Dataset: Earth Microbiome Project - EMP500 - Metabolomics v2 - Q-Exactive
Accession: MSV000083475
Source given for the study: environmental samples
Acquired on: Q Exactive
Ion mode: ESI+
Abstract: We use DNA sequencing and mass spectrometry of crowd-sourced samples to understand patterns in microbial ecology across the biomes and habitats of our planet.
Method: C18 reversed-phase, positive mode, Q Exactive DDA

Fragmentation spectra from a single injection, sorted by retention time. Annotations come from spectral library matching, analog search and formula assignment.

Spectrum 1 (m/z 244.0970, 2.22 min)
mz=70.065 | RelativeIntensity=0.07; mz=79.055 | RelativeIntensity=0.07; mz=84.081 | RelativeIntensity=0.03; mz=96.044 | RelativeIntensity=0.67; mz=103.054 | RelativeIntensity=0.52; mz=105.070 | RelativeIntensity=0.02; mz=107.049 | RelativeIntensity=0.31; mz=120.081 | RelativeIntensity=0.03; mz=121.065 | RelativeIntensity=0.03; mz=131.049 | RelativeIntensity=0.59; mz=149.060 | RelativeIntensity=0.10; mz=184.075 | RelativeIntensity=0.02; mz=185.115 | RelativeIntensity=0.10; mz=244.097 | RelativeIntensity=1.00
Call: Composition C14H14NO3+; not identified further. Likely class: Phenylpropanoic acids.
Candidates for C14H14NO3 [M]+, with the chance of each: 2-(3-hydroxypyridin-1-ium-1-yl)-3-phenylpropanoate, O=C(O)C(Cc1ccccc1)[n+]1cccc(O)c1: 30%; other: 70%
Peak formulas, by exact mass: 70.065 = C4H8N+ (C10H6O3 lost); 79.055 = C6H7+ (C8H7NO3 lost); 96.044 = C5H6NO+ (C9H8O2 lost); 103.054 = C8H7+ (C6H7NO3 lost); 107.049 = C7H7O+ (C7H7NO2 lost); 120.081 = C8H10N+ (C6H4O3 lost); 131.049 = C9H7O+ (C5H7NO2 lost); 149.060 = C9H9O2+ (C5H5NO lost); 244.097 = C14H14NO3+ (precursor)

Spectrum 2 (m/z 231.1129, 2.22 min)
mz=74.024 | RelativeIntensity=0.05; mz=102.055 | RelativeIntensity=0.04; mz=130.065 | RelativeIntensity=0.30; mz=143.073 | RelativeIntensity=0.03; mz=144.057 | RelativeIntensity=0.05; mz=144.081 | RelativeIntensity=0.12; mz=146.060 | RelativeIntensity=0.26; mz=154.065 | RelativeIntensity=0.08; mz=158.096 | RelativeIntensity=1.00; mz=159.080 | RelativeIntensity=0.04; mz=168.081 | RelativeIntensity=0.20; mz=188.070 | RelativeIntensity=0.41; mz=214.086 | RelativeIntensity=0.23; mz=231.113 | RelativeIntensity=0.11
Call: Neutral formula C13H14N2O2 ([M+H]+); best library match Tetrahydroharman-3-carboxylic acid, SMILES C(=O)(O)C1Cc2c([nH]c3ccccc23)C(C)N1.
Peak formulas, by exact mass: 74.024 = C2H4NO2+ (C11H11N lost); 102.055 = C4H8NO2+ (C9H7N lost); 130.065 = C9H8N+ indolylmethyl (quinolinium); 144.081 = C10H10N+ (C3H5NO2 lost); 146.060 = C9H8NO+ (C4H7NO lost); 154.065 = C11H8N+ (C2H7NO2 lost); 158.096 = C11H12N+ (C2H3NO2 lost); 168.081 = C12H10N+ (CH5NO2 lost); 188.070 = C11H10NO2+ (C2H5N lost); 214.086 = C13H12NO2+ (NH3 lost); 231.113 = C13H15N2O2+ (precursor)

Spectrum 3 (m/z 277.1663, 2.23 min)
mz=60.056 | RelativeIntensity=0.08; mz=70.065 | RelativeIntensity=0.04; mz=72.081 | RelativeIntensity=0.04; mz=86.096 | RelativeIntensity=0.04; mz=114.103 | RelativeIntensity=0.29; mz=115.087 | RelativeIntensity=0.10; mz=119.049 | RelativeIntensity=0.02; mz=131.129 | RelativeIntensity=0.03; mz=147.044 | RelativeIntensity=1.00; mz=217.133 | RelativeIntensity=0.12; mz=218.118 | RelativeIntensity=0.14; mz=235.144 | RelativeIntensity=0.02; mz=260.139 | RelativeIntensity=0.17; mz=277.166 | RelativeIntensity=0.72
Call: C14H20N4O2, [M+H]+: Coumaroyl agmatine or an isomer (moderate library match). NC(N)=NCCCCNC(=O)C=Cc1ccc(O)cc1.
Peak formulas, by exact mass: 72.081 = C4H10N+; 114.103 = C5H12N3+ (C9H9NO2 lost); 115.087 = C5H11N2O+ (C9H10N2O lost); 119.049 = C8H7O+ (C6H14N4O lost); 131.129 = C5H15N4+ (C9H6O2 lost); 147.044 = C9H7O2+ (C5H14N4 lost); 217.133 = C13H17N2O+ (CH4N2O lost); 218.118 = C13H16NO2+ (CH5N3 lost); 235.144 = C13H19N2O2+ (CH2N2 lost); 260.139 = C14H18N3O2+ (NH3 lost); 277.166 = C14H21N4O2+ (precursor)

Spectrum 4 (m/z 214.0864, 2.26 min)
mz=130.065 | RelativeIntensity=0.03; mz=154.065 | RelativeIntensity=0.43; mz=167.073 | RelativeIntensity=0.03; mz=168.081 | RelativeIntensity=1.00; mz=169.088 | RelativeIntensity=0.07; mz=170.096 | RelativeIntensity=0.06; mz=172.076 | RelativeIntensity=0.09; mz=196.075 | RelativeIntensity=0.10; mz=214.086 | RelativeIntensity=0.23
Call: Composition C13H12NO2+; not identified further.
Peak formulas, by exact mass: 154.065 = C11H8N+ (C2H4O2 lost); 168.081 = C12H10N+ (CH2O2 lost); 170.096 = C12H12N+ (CO2 lost); 172.076 = C11H10NO+ (C2H2O lost); 196.075 = C13H10NO+ (H2O lost); 214.086 = C13H12NO2+ (precursor)

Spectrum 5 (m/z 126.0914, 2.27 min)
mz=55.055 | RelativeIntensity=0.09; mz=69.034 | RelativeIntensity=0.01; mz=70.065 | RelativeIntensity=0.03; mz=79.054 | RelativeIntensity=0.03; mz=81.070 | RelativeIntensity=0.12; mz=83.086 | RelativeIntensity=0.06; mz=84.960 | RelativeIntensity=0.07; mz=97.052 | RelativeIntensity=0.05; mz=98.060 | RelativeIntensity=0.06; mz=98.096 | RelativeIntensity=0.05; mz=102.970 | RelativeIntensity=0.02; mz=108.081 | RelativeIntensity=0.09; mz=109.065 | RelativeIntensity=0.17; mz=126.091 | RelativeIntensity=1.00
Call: Composition C7H12NO+; not identified further.
Peak formulas, by exact mass: 55.055 = C4H7+ (C3H5NO lost); 69.034 = C4H5O+ (C3H7N lost); 70.065 = C4H8N+ (C3H4O lost); 79.054 = C6H7+ (CH5NO lost); 81.070 = C6H9+ (CH3NO lost); 83.086 = C6H11+ (HNCO lost); 98.060 = C5H8NO+ (C2H4 lost); 98.096 = C6H12N+ (CO lost); 108.081 = C7H10N+ (H2O lost); 109.065 = C7H9O+ (NH3 lost); 126.091 = C7H12NO+ (precursor)

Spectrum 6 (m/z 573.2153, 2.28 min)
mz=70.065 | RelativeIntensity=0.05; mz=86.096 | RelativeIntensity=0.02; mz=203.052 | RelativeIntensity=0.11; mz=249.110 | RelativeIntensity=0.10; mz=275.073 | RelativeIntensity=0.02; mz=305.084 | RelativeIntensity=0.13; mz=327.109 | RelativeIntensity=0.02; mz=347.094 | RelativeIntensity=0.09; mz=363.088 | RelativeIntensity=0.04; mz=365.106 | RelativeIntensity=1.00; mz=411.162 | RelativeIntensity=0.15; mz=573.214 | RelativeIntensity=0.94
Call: Likely formula C24H38O14 ([M+Na]+, ion C24H38NaO14+).
Peak formulas, by exact mass: 203.052 = C6H12NaO6+; 249.110 = C12H18NaO4+; 305.084 = C10H18NaO9+; 347.094 = C12H20NaO10+; 365.106 = C12H22NaO11+; 411.162 = C18H28NaO9+ (C6H10O5 lost); 573.214 = C24H38NaO14+ (precursor)

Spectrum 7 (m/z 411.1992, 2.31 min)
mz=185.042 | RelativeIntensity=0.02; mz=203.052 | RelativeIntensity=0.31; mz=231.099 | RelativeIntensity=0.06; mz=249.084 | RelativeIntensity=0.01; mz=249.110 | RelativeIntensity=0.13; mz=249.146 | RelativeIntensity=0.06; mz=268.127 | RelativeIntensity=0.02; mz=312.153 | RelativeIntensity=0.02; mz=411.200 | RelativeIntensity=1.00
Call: Likely formula C19H32O8 ([M+Na]+, ion C19H32NaO8+).
Peak formulas, by exact mass: 185.042 = C6H10NaO5+; 203.052 = C6H12NaO6+; 231.099 = C12H16NaO3+ (C7H16O5 lost); 249.110 = C12H18NaO4+ (C7H14O4 lost); 249.146 = C13H22NaO3+ (C6H10O5 lost); 411.200 = C19H32NaO8+ (precursor)

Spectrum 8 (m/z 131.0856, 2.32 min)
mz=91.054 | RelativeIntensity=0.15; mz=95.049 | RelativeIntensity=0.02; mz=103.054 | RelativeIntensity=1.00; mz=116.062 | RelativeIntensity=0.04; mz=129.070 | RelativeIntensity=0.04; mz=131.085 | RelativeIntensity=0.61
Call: Composition C10H11+; not identified further. May be an in-source fragment.
Peak formulas, by exact mass: 91.054 = C7H7+ (C3H4 lost); 103.054 = C8H7+ (C2H4 lost); 131.085 = C10H11+ (precursor)

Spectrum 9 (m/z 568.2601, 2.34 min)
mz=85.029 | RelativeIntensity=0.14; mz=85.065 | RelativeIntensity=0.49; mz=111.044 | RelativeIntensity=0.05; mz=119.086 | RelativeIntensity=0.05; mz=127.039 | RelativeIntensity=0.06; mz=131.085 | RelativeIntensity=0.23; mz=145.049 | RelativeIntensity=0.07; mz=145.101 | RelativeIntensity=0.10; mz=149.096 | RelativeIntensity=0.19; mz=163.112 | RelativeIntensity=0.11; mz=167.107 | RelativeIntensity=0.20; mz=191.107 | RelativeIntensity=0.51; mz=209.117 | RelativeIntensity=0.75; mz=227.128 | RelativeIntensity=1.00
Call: Likely formula C24H38O14 ([M+NH4]+, ion C24H42NO14+).
Peak formulas, by exact mass: 85.029 = C4H5O2+; 85.065 = C5H9O+; 111.044 = C6H7O2+; 119.086 = C9H11+; 127.039 = C6H7O3+; 131.085 = C10H11+; 145.049 = C6H9O4+; 145.101 = C11H13+; 149.096 = C10H13O+; 163.112 = C11H15O+; 167.107 = C10H15O2+; 191.107 = C12H15O2+; 209.117 = C12H17O3+; 227.128 = C12H19O4+

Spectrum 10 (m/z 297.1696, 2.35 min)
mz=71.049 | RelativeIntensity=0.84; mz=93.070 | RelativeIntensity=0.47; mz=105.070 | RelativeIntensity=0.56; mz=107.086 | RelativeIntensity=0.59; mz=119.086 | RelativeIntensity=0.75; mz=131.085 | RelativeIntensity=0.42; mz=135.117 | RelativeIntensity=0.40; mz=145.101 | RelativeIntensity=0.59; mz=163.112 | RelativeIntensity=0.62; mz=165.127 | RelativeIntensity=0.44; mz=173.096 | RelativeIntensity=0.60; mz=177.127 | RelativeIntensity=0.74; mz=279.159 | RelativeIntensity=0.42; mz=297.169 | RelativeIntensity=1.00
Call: Composition C16H25O5+; not identified further.
Peak formulas, by exact mass: 71.049 = C4H7O+; 93.070 = C7H9+; 105.070 = C8H9+ (C8H16O5 lost); 107.086 = C8H11+ (C8H14O5 lost); 119.086 = C9H11+ (C7H14O5 lost); 131.085 = C10H11+ (C6H14O5 lost); 135.117 = C10H15+ (C6H10O5 lost); 145.101 = C11H13+ (C5H12O5 lost); 163.112 = C11H15O+ (C5H10O4 lost); 165.127 = C11H17O+ (C5H8O4 lost); 177.127 = C12H17O+ (C4H8O4 lost); 279.159 = C16H23O4+ (H2O lost); 297.169 = C16H25O5+ (precursor)

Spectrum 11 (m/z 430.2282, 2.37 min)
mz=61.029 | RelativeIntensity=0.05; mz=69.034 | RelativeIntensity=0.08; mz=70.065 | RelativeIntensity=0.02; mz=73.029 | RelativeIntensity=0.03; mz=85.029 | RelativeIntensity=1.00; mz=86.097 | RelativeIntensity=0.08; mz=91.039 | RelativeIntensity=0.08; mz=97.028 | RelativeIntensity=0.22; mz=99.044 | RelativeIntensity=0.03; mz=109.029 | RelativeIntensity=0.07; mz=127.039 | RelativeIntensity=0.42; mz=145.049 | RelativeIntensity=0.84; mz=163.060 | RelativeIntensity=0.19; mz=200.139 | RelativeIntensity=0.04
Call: Likely formula C17H32O11 ([M+NH4]+, ion C17H36NO11+).
Candidates for C17H32O11 [M+NH4]+, with the chance of each: CCCCCOC1OC(CO)C(OC2OC(CO)C(O)C(O)C2O)C(O)C1O: 7%; CCCC(C)OC1OC(COC2OC(CO)C(O)C(O)C2O)C(O)C(O)C1O: 4%; Isopentyl gentiobioside, CC(C)CCOC1OC(COC2OC(CO)C(O)C(O)C2O)C(O)C(O)C1O: 3%; other: 86%
Peak formulas, by exact mass: 61.029 = C2H5O2+; 69.034 = C4H5O+; 85.029 = C4H5O2+; 91.039 = C3H7O3+; 97.028 = C5H5O2+; 109.029 = C6H5O2+; 127.039 = C6H7O3+; 145.049 = C6H9O4+; 163.060 = C6H11O5+

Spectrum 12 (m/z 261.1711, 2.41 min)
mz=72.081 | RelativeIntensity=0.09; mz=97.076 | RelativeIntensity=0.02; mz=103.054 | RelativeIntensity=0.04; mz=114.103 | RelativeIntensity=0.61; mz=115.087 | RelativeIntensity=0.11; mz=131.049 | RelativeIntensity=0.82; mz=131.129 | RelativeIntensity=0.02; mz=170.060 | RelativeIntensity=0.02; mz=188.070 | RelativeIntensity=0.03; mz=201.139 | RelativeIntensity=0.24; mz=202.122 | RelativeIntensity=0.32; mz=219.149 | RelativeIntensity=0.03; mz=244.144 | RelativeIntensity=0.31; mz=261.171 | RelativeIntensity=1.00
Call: Level 3: related to the [M+H]+ ion of Coumaroyl agmatine, NC(N)=NCCCCNC(=O)C=Cc1ccc(O)cc1, with -O (-15.9949 Da). That gives C14H20N4O ([M+H]+). The link is tentative.
Peak formulas, by exact mass: 72.081 = C4H10N+ (C10H11N3O lost); 103.054 = C8H7+ (C6H14N4O lost); 114.103 = C5H12N3+ (C9H9NO lost); 115.087 = C5H11N2O+ (C9H10N2 lost); 131.049 = C9H7O+ (C5H14N4 lost); 131.129 = C5H15N4+ (C9H6O lost); 201.139 = C13H17N2+ (CH4N2O lost); 202.122 = C13H16NO+ (CH5N3 lost); 219.149 = C13H19N2O+ (CH2N2 lost); 244.144 = C14H18N3O+ (NH3 lost); 261.171 = C14H21N4O+ (precursor)

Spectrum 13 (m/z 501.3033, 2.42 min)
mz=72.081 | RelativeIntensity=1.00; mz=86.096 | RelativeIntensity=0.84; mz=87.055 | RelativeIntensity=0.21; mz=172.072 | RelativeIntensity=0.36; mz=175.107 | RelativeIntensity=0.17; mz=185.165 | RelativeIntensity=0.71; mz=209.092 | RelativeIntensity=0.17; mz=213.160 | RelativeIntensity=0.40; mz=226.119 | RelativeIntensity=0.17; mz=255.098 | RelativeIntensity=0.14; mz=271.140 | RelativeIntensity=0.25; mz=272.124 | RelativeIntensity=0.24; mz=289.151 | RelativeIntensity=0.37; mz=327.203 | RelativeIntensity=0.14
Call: Likely formula C22H40N6O7 ([M+H]+, ion C22H41N6O7+). Likely class: Polypeptides.
Candidates for C22H40N6O7 [M+H]+, with the chance of each: CC(C)CC(NC(=O)C(N)C(C)C)C(=O)NC(CC(N)=O)C(=O)NCC(=O)NC(C(=O)O)C(C)C (in silico): 23%; other: 77%
Peak formulas, by exact mass: 72.081 = C4H10N+; 86.096 = C5H12N+; 87.055 = C3H7N2O+; 172.072 = C6H10N3O3+; 175.107 = C7H15N2O3+; 185.165 = C10H21N2O+; 209.092 = C10H13N2O3+; 213.160 = C11H21N2O2+; 226.119 = C10H16N3O3+; 255.098 = C11H15N2O5+; 271.140 = C11H19N4O4+; 272.124 = C11H18N3O5+; 289.151 = C11H21N4O5+; 327.203 = C15H27N4O4+ (C7H14N2O3 lost)

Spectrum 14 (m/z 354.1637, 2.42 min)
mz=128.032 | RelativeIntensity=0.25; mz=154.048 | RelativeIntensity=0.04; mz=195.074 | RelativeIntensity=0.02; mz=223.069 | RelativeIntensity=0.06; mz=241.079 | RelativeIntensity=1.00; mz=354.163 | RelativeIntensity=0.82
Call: Likely formula C14H25N3O6 ([M+Na]+, ion C14H25N3NaO6+).
Peak formulas, by exact mass: 128.032 = C3H7NNaO3+; 154.048 = C5H9NNaO3+; 223.069 = C8H12N2NaO4+ (C6H13NO2 lost); 241.079 = C8H14N2NaO5+ (C6H11NO lost); 354.163 = C14H25N3NaO6+ (precursor)

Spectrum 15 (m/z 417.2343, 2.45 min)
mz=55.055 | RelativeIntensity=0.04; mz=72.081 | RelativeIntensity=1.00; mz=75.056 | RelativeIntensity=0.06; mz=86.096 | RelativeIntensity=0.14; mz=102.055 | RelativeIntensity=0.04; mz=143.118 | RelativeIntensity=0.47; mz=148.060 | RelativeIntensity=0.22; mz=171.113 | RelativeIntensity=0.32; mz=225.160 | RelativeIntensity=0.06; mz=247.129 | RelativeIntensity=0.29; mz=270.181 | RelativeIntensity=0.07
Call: Likely formula C18H32N4O7 ([M+H]+, ion C18H33N4O7+).
Candidates for C18H32N4O7 [M+H]+, with the chance of each: CC(C)CC(NC(=O)CN)C(=O)NC(C(=O)NC(CCC(=O)O)C(=O)O)C(C)C (in silico): 10%; CCC(C)C(NC(=O)CN)C(=O)NC(C(=O)NC(CCC(=O)O)C(=O)O)C(C)C (in silico): 3%; other: 87%
Peak formulas, by exact mass: 72.081 = C4H10N+; 75.056 = C2H7N2O+; 86.096 = C5H12N+; 143.118 = C7H15N2O+; 148.060 = C5H10NO4+; 171.113 = C8H15N2O2+; 225.160 = C12H21N2O2+ (C6H12N2O5 lost); 247.129 = C10H19N2O5+ (C8H14N2O2 lost); 270.181 = C13H24N3O3+ (C5H9NO4 lost)

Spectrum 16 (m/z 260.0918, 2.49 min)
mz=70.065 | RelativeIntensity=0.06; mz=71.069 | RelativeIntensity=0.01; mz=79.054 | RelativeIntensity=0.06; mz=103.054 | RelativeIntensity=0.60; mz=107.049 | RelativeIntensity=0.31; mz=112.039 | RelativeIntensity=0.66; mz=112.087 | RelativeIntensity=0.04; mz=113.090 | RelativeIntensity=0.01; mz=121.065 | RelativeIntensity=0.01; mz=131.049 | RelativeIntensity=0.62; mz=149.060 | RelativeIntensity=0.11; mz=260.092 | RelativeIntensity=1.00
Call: Composition C14H14NO4+; not identified further.
Peak formulas, by exact mass: 70.065 = C4H8N+ (C10H6O4 lost); 79.054 = C6H7+ (C8H7NO4 lost); 103.054 = C8H7+ (C6H7NO4 lost); 107.049 = C7H7O+ (C7H7NO3 lost); 112.039 = C5H6NO2+ (C9H8O2 lost); 131.049 = C9H7O+ (C5H7NO3 lost); 149.060 = C9H9O2+ (C5H5NO2 lost); 260.092 = C14H14NO4+ (precursor)

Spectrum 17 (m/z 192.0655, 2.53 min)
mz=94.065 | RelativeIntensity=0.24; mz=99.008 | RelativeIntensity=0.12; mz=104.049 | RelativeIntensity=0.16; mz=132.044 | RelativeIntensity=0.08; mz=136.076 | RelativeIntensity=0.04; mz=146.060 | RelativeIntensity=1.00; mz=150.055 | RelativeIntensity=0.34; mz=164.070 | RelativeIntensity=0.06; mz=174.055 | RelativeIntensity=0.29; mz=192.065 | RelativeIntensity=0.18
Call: Likely formula C10H9NO3 ([M+H]+, ion C10H10NO3+).
Peak formulas, by exact mass: 94.065 = C6H8N+ (C4H2O3 lost); 99.008 = C4H3O3+ (C6H7N lost); 104.049 = C7H6N+ (C3H4O3 lost); 132.044 = C8H6NO+ (C2H4O2 lost); 136.076 = C8H10NO+ (C2O2 lost); 146.060 = C9H8NO+ (CH2O2 lost); 150.055 = C8H8NO2+ (C2H2O lost); 164.070 = C9H10NO2+ (CO lost); 174.055 = C10H8NO2+ (H2O lost); 192.065 = C10H10NO3+ (precursor)

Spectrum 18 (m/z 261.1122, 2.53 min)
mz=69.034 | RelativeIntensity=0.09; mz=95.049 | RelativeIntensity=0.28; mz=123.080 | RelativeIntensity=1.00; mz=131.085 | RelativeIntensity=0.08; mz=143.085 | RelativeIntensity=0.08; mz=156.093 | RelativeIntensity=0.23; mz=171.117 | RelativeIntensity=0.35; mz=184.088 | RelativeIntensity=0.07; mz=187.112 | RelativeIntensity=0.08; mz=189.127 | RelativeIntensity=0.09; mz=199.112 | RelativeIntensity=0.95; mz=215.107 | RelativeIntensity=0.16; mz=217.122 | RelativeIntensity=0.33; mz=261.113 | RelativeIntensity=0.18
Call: Composition C15H17O4+; not identified further.
Peak formulas, by exact mass: 69.034 = C4H5O+ (C11H12O3 lost); 95.049 = C6H7O+ (C9H10O3 lost); 123.080 = C8H11O+ (C7H6O3 lost); 131.085 = C10H11+ (C5H6O4 lost); 143.085 = C11H11+ (C4H6O4 lost); 156.093 = C12H12+•; 171.117 = C13H15+ (C2H2O4 lost); 187.112 = C13H15O+ (C2H2O3 lost); 189.127 = C13H17O+ (C2O3 lost); 199.112 = C14H15O+ (CH2O3 lost); 215.107 = C14H15O2+ (CH2O2 lost); 217.122 = C14H17O2+ (CO2 lost); 261.113 = C15H17O4+ (precursor)

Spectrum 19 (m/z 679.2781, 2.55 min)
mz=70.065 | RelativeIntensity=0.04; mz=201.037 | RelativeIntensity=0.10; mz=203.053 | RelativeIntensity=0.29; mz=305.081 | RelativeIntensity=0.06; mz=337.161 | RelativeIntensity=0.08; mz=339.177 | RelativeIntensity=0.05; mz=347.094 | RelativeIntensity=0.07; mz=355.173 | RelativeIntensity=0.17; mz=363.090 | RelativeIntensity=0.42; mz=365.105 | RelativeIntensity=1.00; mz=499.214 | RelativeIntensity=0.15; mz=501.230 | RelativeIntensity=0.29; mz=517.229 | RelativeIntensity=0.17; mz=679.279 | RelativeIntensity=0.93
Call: Likely formula C28H48O17 ([M+Na]+, ion C28H48NaO17+).
Peak formulas, by exact mass: 201.037 = C6H10NaO6+; 203.053 = C6H12NaO6+; 305.081 = C19H13O4+; 337.161 = C16H26NaO6+; 347.094 = C12H20NaO10+; 355.173 = C16H28NaO7+; 363.090 = C12H20NaO11+; 365.105 = C12H22NaO11+; 499.214 = C22H36NaO11+ (C6H12O6 lost); 501.230 = C22H38NaO11+ (C6H10O6 lost); 517.229 = C24H37O12+ (C4H11NaO5 lost); 679.279 = C28H48NaO17+ (precursor)

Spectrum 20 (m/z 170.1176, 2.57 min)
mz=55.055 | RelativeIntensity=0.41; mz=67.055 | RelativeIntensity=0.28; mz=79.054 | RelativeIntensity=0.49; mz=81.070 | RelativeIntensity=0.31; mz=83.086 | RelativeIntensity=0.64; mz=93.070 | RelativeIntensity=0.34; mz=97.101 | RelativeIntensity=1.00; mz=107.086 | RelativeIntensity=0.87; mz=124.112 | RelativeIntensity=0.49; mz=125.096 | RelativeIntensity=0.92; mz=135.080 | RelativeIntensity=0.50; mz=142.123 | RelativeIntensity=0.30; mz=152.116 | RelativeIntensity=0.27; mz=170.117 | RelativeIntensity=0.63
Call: Composition C9H16NO2+; not identified further.
Candidates for C9H17NO3 [M+H-H2O]+, with the chance of each: 9-amino-9-oxononanoic acid, NC(=O)CCCCCCCC(=O)O: 10%; other: 90%
Peak formulas, by exact mass: 55.055 = C4H7+ (C5H9NO2 lost); 67.055 = C5H7+ (C4H9NO2 lost); 79.054 = C6H7+ (C3H9NO2 lost); 81.070 = C6H9+ (C3H7NO2 lost); 83.086 = C6H11+ (C3H5NO2 lost); 93.070 = C7H9+ (C2H7NO2 lost); 97.101 = C7H13+ (C2H3NO2 lost); 107.086 = C8H11+ (CH5NO2 lost); 124.112 = C8H14N+ (CH2O2 lost); 125.096 = C8H13O+ (CH3NO lost); 135.080 = C9H11O+ (H2O + NH3 lost); 142.123 = C8H16NO+ (CO lost); 170.117 = C9H16NO2+ (precursor)
